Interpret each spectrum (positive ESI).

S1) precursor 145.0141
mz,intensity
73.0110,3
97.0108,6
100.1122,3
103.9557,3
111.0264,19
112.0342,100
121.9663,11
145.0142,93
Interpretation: Ion formula C6H9S2+; adduct and structure open. Estimated probability 0.91. RT = 681 s.
Chance of each structure for C6H8S2 [M+H]+: CC1=CSSC=C1C (in silico) 0.10; 2,4-dimethylthiophene-3-thiol, Cc1csc(C)c1S 0.07; 3,6-dimethyldithiine, CC1=CC=C(C)SS1 0.07; 3,4-dimethyldithiine, CC1=C(C)SSC=C1 0.07; not listed 0.69
Fragment ions: 145.0142 = C6H9S2+ (precursor); 111.0264 = C6H7S+ loss of H2S; 97.0108 = C5H5S+ loss of CH4S

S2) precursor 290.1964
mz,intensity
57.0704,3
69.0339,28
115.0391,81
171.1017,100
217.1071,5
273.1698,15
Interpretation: Ion formula C14H28NO5+; adduct and structure open. Estimated probability 1.00. RT = 684 s.
Fragment ions: 273.1698 = C14H25O5+ loss of NH3; 217.1071 = C10H17O5+ loss of C4H11N; 171.1017 = C9H15O3+; 115.0391 = C5H7O3+; 69.0339 = C4H5O+

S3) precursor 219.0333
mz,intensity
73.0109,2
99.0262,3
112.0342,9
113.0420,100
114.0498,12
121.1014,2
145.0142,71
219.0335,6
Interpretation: Ion formula C9H15S3+; adduct and structure open. Estimated probability 0.98. RT = 686 s.
Chance of each structure for C9H14S3 [M+H]+: 2-[(prop-2-enyldisulfanyl)methyl]-3,4-dihydro-2H-thiopyran, C=CCSSCC1CCC=CS1 0.20; 3-[(prop-2-enyldisulfanyl)methyl]-3,4-dihydro-2H-thiopyran, C=CCSSCC1CC=CSC1 0.04; not listed 0.76
Fragment ions: 219.0335 = C9H15S3+ (precursor); 145.0142 = C6H9S2+ loss of C3H6S; 113.0420 = C6H9S+

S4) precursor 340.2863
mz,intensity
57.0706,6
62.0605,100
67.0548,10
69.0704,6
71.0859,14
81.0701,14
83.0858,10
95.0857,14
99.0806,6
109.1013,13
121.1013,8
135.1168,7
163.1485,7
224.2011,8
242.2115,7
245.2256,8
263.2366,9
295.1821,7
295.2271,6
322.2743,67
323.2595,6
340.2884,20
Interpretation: Ion formula C20H38NO3+; adduct and structure open. Estimated probability 1.00. RT = 688 s.
Fragment ions: 340.2884 = C20H38NO3+ (precursor); 323.2595 = C20H35O3+ loss of NH3; 322.2743 = C20H36NO2+ loss of H2O; 295.2271 = C18H31O3+ loss of C2H7N; 263.2366 = C18H31O+ loss of C2H7NO2; 242.2115 = C14H28NO2+ loss of C6H10O; 224.2011 = C14H26NO+; 163.1485 = C12H19+; 135.1168 = C10H15+; 121.1013 = C9H13+; 109.1013 = C8H13+; 99.0806 = C6H11O+; 95.0857 = C7H11+; 83.0858 = C6H11+; 81.0701 = C6H9+; 71.0859 = C5H11+; 69.0704 = C5H9+; 67.0548 = C5H7+; 62.0605 = C2H8NO+; 57.0706 = C4H9+

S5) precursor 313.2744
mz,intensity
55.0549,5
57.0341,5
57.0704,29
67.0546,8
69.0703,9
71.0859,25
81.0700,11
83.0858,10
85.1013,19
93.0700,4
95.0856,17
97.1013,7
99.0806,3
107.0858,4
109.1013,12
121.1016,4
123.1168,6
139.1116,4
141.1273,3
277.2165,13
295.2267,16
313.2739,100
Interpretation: Ion formula C19H37O3+; adduct and structure open. Likely class: Glycerolipids. Estimated probability 1.00. RT = 691 s.
Fragment ions: 313.2739 = C19H37O3+ (precursor); 141.1273 = C9H17O+; 139.1116 = C9H15O+; 123.1168 = C9H15+; 121.1016 = C9H13+; 109.1013 = C8H13+; 107.0858 = C8H11+; 99.0806 = C6H11O+; 97.1013 = C7H13+; 95.0856 = C7H11+; 93.0700 = C7H9+; 85.1013 = C6H13+; 83.0858 = C6H11+; 81.0700 = C6H9+; 71.0859 = C5H11+; 69.0703 = C5H9+; 67.0546 = C5H7+; 57.0704 = C4H9+; 57.0341 = C3H5O+; 55.0549 = C4H7+

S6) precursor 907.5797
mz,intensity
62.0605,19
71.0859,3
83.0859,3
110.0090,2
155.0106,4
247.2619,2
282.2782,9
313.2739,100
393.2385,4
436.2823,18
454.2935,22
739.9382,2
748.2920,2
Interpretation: Ion formula C42H89N2O14P2+; adduct and structure open. Likely class: Glycerophospholipids. Estimated probability 0.99. RT = 692 s.
Fragment ions: 454.2935 = C21H45NO7P+; 436.2823 = C21H43NO6P+; 313.2739 = C19H37O3+; 155.0106 = C3H8O5P+; 62.0605 = C2H8NO+

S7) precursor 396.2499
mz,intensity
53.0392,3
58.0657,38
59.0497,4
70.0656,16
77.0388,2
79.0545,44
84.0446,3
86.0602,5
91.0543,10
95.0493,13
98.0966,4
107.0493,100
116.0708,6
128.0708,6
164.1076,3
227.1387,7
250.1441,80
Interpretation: Level 4: C20H33N3O5 | [M+H]+. RT = 693 s.
Fragment ions: 250.1441 = C14H20NO3+; 227.1387 = C11H19N2O3+; 128.0708 = C6H10NO2+; 116.0708 = C5H10NO2+; 107.0493 = C7H7O+; 95.0493 = C6H7O+; 91.0543 = C7H7+; 86.0602 = C4H8NO+; 79.0545 = C6H7+; 70.0656 = C4H8N+; 59.0497 = C3H7O+; 58.0657 = C3H8N+

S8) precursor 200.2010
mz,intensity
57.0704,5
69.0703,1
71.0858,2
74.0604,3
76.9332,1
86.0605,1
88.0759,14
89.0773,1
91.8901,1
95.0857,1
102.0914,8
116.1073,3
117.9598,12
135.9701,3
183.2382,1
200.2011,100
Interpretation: Likely formula C12H25NO ([M+H]+, ion C12H26NO+). Estimated probability 0.94. RT = 693 s.
Chance of each structure for C12H25NO [M+H]+: Dodecanamide, CCCCCCCCCCCC(N)=O 0.38; N,N-Dimethyldecanamide, CCCCCCCCCC(=O)N(C)C 0.06; not listed 0.56
Fragment ions: 200.2011 = C12H26NO+ (precursor); 116.1073 = C6H14NO+ loss of C6H12; 102.0914 = C5H12NO+ loss of C7H14; 95.0857 = C7H11+; 88.0759 = C4H10NO+; 86.0605 = C4H8NO+; 74.0604 = C3H8NO+; 71.0858 = C5H11+; 69.0703 = C5H9+; 57.0704 = C4H9+

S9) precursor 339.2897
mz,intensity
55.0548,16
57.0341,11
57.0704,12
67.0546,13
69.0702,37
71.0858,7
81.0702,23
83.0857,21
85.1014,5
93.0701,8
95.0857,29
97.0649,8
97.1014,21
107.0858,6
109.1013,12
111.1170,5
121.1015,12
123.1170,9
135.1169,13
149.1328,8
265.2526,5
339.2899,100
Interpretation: Ion formula C21H39O3+; adduct and structure open. Estimated probability 1.00. RT = 693 s.
Fragment ions: 339.2899 = C21H39O3+ (precursor); 265.2526 = C18H33O+ loss of C3H6O2; 149.1328 = C11H17+; 135.1169 = C10H15+; 123.1170 = C9H15+; 121.1015 = C9H13+; 111.1170 = C8H15+; 109.1013 = C8H13+; 107.0858 = C8H11+; 97.1014 = C7H13+; 97.0649 = C6H9O+; 95.0857 = C7H11+; 93.0701 = C7H9+; 85.1014 = C6H13+; 83.0857 = C6H11+; 81.0702 = C6H9+; 71.0858 = C5H11+; 69.0702 = C5H9+; 67.0546 = C5H7+; 57.0704 = C4H9+; 57.0341 = C3H5O+; 55.0548 = C4H7+

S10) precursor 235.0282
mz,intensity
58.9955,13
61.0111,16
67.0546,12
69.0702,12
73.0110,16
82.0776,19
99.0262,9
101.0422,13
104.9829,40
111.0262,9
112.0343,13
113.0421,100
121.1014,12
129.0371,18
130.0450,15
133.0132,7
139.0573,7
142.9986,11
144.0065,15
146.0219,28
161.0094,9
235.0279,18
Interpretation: Ion formula C9H15OS3+; adduct and structure open. Estimated probability 0.94. RT = 698 s.
Chance of each structure for C9H14OS3 [M+H]+: Ajoene, C=CCSSC=CC[S+]([O-])CC=C 0.30; not listed 0.70
Fragment ions: 235.0279 = C9H15OS3+ (precursor); 161.0094 = C6H9OS2+ loss of C3H6S; 142.9986 = C6H7S2+ loss of C3H8OS; 139.0573 = C8H11S+ loss of CH4OS2; 133.0132 = C5H9S2+; 129.0371 = C6H9OS+; 121.1014 = C9H13+; 113.0421 = C6H9S+; 111.0262 = C6H7S+; 104.9829 = C3H5S2+; 101.0422 = C5H9S+; 99.0262 = C5H7S+; 73.0110 = C3H5S+; 69.0702 = C5H9+; 67.0546 = C5H7+; 61.0111 = C2H5S+; 58.9955 = C2H3S+

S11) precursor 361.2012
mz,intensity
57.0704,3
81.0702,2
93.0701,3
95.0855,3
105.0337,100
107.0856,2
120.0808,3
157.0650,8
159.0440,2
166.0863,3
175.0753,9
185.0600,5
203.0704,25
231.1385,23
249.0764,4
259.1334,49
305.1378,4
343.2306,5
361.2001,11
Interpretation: Ion formula C21H29O5+; adduct and structure open. Estimated probability 0.99. RT = 699 s.
Fragment ions: 361.2001 = C21H29O5+ (precursor); 305.1378 = C17H21O5+ loss of C4H8; 259.1334 = C16H19O3+; 249.0764 = C13H13O5+; 231.1385 = C15H19O2+; 203.0704 = C12H11O3+; 185.0600 = C12H9O2+; 175.0753 = C11H11O2+; 157.0650 = C11H9O+; 105.0337 = C7H5O+

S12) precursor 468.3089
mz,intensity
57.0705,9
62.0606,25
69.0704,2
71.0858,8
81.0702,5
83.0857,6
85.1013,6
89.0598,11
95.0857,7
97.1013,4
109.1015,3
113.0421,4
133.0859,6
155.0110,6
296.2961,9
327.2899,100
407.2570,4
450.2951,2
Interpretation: [M+H]+ of LPE 17:0, C22H46NO7P (rule-based lipid annotation). RT = 701 s.
Fragment ions: 327.2899 = C20H39O3+; 296.2961 = C19H38NO+; 155.0110 = C3H8O5P+; 133.0859 = C6H13O3+; 95.0857 = C7H11+; 89.0598 = C4H9O2+; 85.1013 = C6H13+; 83.0857 = C6H11+; 81.0702 = C6H9+; 71.0858 = C5H11+; 62.0606 = C2H8NO+; 57.0705 = C4H9+

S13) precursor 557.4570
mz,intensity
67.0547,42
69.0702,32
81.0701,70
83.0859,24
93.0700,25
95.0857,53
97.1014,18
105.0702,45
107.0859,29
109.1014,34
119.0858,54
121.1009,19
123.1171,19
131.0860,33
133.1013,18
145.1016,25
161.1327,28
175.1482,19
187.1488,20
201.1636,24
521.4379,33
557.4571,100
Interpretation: Ion formula C36H61O4+; adduct and structure open. Likely class: Fatty Acyls. Estimated probability 1.00. RT = 703 s.
Fragment ions: 557.4571 = C36H61O4+ (precursor); 201.1636 = C15H21+; 187.1488 = C14H19+; 175.1482 = C13H19+; 161.1327 = C12H17+; 145.1016 = C11H13+; 133.1013 = C10H13+; 131.0860 = C10H11+; 123.1171 = C9H15+; 121.1009 = C9H13+; 119.0858 = C9H11+; 109.1014 = C8H13+; 107.0859 = C8H11+; 105.0702 = C8H9+; 97.1014 = C7H13+; 95.0857 = C7H11+; 93.0700 = C7H9+; 83.0859 = C6H11+; 81.0701 = C6H9+; 69.0702 = C5H9+; 67.0547 = C5H7+

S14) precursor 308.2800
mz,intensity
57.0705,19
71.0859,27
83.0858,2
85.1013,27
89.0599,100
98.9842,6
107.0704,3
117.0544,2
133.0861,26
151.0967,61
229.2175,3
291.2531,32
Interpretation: Likely formula C16H34O4 ([M+NH4]+, ion C16H38NO4+). Estimated probability 0.97. RT = 705 s.
Chance of each structure for C16H34O4 [M+NH4]+: 2-[2-(2-decoxyethoxy)ethoxy]ethanol, CCCCCCCCCCOCCOCCOCCO 0.49; 2-[2-[2-(8-methylnonoxy)ethoxy]ethoxy]ethanol, CC(C)CCCCCCCOCCOCCOCCO 0.14; 2-[2-[2-(3-methylnonoxy)ethoxy]ethoxy]ethanol, CCCCCCC(C)CCOCCOCCOCCO 0.06; 2-[2-[2-(7-methylnonoxy)ethoxy]ethoxy]ethanol, CCC(C)CCCCCCOCCOCCOCCO 0.04; not listed 0.27
Fragment ions: 291.2531 = C16H35O4+ loss of NH3; 151.0967 = C6H15O4+; 85.1013 = C6H13+; 71.0859 = C5H11+; 57.0705 = C4H9+

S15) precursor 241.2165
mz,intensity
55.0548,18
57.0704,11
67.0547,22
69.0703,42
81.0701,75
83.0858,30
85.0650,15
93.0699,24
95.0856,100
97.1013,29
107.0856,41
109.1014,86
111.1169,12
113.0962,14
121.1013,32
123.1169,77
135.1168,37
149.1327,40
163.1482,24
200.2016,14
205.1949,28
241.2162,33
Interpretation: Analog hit: FA 18:1 | [M+H]+ | delta -42.0470 | -C3H6. Formula C15H28O2, [M+H]+. Suggests C3H6 fewer (shorter chain). The link is tentative. RT = 708 s.
Fragment ions: 241.2162 = C15H29O2+ (precursor); 205.1949 = C15H25+ loss of 2 H2O; 163.1482 = C12H19+ loss of C3H10O2; 123.1169 = C9H15+; 121.1013 = C9H13+; 113.0962 = C7H13O+; 111.1169 = C8H15+; 109.1014 = C8H13+; 107.0856 = C8H11+; 97.1013 = C7H13+; 95.0856 = C7H11+; 93.0699 = C7H9+; 85.0650 = C5H9O+; 83.0858 = C6H11+; 81.0701 = C6H9+; 69.0703 = C5H9+; 67.0547 = C5H7+; 57.0704 = C4H9+; 55.0548 = C4H7+

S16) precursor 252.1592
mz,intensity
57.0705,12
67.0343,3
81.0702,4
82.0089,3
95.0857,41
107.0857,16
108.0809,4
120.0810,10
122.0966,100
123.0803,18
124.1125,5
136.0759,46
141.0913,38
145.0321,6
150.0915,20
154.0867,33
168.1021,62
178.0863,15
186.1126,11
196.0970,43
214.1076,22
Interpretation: Ion formula C14H22NO3+; adduct and structure open. Estimated probability 0.99. RT = 714 s.
Fragment ions: 196.0970 = C10H14NO3+ loss of C4H8; 186.1126 = C9H16NO3+ loss of C5H6; 178.0863 = C10H12NO2+ loss of C4H10O; 168.1021 = C9H14NO2+ loss of C5H8O; 154.0867 = C8H12NO2+ loss of C6H10O; 150.0915 = C9H12NO+; 141.0913 = C8H13O2+; 136.0759 = C8H10NO+; 124.1125 = C8H14N+; 123.0803 = C8H11O+; 122.0966 = C8H12N+; 120.0810 = C8H10N+; 107.0857 = C8H11+; 95.0857 = C7H11+; 81.0702 = C6H9+; 57.0705 = C4H9+

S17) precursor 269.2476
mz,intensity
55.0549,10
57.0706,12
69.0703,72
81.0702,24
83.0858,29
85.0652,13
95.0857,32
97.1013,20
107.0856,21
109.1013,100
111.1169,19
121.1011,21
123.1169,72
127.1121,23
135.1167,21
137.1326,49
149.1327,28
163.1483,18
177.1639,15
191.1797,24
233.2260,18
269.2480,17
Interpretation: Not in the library, but it fragments like FA 16:1 offset by +14.0157 = +CH2. Formula C17H32O2, [M+H]+. Probably one more CH2 (methylated form or homolog); the site is not known. The link is tentative. RT = 716 s.
Fragment ions: 269.2480 = C17H33O2+ (precursor); 191.1797 = C14H23+ loss of C3H10O2; 137.1326 = C10H17+; 135.1167 = C10H15+; 127.1121 = C8H15O+; 123.1169 = C9H15+; 121.1011 = C9H13+; 111.1169 = C8H15+; 109.1013 = C8H13+; 107.0856 = C8H11+; 97.1013 = C7H13+; 95.0857 = C7H11+; 85.0652 = C5H9O+; 83.0858 = C6H11+; 81.0702 = C6H9+; 69.0703 = C5H9+; 57.0706 = C4H9+; 55.0549 = C4H7+

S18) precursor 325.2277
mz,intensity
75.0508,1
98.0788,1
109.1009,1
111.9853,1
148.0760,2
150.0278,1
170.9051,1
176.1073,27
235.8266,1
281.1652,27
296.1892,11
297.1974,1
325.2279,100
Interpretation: Ion formula C21H29N2O+; adduct and structure open. Likely class: Benzene and substituted derivatives. Estimated probability 1.00. RT = 717 s.
Fragment ions: 325.2279 = C21H29N2O+ (precursor); 296.1892 = C19H24N2O+•; 281.1652 = C18H21N2O+ loss of C3H8; 176.1073 = C11H14NO+; 148.0760 = C9H10NO+

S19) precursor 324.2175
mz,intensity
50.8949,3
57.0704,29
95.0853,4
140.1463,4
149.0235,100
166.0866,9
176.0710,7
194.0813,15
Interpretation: Ion formula C18H30NO4+; adduct and structure open. Estimated probability 0.98. RT = 717 s.
Chance of each structure for C18H29NO4 [M+H]+: CC1=C(C(=O)OCC(C)C)C(C)C(C(=O)OCC(C)C)=C(C)N1 (in silico) 0.13; CC1=C(C(=O)OC(C)(C)C)C(C)C(C(=O)OC(C)(C)C)=C(C)N1 0.11; ditert-butyl (E,4S)-4-butyl-4-cyanopent-2-enedioate, CCCCC(C#N)(C=CC(=O)OC(C)(C)C)C(=O)OC(C)(C)C 0.04; not listed 0.72
Fragment ions: 194.0813 = C10H12NO3+; 176.0710 = C10H10NO2+; 166.0866 = C9H12NO2+; 149.0235 = C8H5O3+; 57.0704 = C4H9+

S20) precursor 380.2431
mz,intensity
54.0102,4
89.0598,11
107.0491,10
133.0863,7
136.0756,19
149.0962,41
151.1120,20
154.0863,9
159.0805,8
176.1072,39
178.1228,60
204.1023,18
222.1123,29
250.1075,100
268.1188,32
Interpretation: Ion formula C21H34NO5+; adduct and structure open. Estimated probability 0.91. RT = 739 s.
Fragment ions: 268.1188 = C13H18NO5+; 250.1075 = C13H16NO4+; 222.1123 = C12H16NO3+; 204.1023 = C12H14NO2+; 178.1228 = C11H16NO+; 176.1072 = C11H14NO+; 159.0805 = C11H11O+; 154.0863 = C8H12NO2+; 151.1120 = C10H15O+; 149.0962 = C10H13O+; 136.0756 = C8H10NO+; 107.0491 = C7H7O+

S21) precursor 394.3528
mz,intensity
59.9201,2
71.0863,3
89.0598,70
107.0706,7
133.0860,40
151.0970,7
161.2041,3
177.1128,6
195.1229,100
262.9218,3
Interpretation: Likely formula C21H44O5 ([M+NH4]+, ion C21H48NO5+). Likely class: Organooxygen compounds. Estimated probability 0.98. RT = 746 s.
Chance of each structure for C21H44O5 [M+NH4]+: 2-[2-[2-(2-tridecoxyethoxy)ethoxy]ethoxy]ethanol, CCCCCCCCCCCCCOCCOCCOCCOCCO 0.13; 2-[2-[2-(2-tridecan-7-yloxyethoxy)ethoxy]ethoxy]ethanol, CCCCCCC(CCCCCC)OCCOCCOCCOCCO 0.06; CCCCCCCCCCCC(C)OCCOCCOCCOCCO (in silico) 0.04; not listed 0.77
Fragment ions: 195.1229 = C8H19O5+; 151.0970 = C6H15O4+; 107.0706 = C4H11O3+

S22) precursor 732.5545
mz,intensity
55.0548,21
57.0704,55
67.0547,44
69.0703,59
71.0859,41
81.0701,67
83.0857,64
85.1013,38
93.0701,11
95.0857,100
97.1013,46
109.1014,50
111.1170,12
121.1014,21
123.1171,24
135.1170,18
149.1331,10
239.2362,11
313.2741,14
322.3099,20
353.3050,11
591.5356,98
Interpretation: [M+H]+ of PE 35:1, C40H78NO8P (rule-based lipid annotation). RT = 862 s.
Fragment ions: 591.5356 = C38H71O4+; 353.3050 = C22H41O3+; 322.3099 = C21H40NO+; 313.2741 = C19H37O3+; 149.1331 = C11H17+; 135.1170 = C10H15+; 123.1171 = C9H15+; 121.1014 = C9H13+; 111.1170 = C8H15+; 109.1014 = C8H13+; 97.1013 = C7H13+; 95.0857 = C7H11+; 93.0701 = C7H9+; 85.1013 = C6H13+; 83.0857 = C6H11+; 81.0701 = C6H9+; 71.0859 = C5H11+; 69.0703 = C5H9+; 67.0547 = C5H7+; 57.0704 = C4H9+; 55.0548 = C4H7+

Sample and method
Source given for the study: 818|Bacteroides thetaiotaomicron
Mass spectrometer: Q Exactive
Extract: C18 SPE, methanol-water (1:1)
Treatment: Onions extract
Method: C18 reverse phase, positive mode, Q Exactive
Time: 0 h
Medium: PSB
Dataset: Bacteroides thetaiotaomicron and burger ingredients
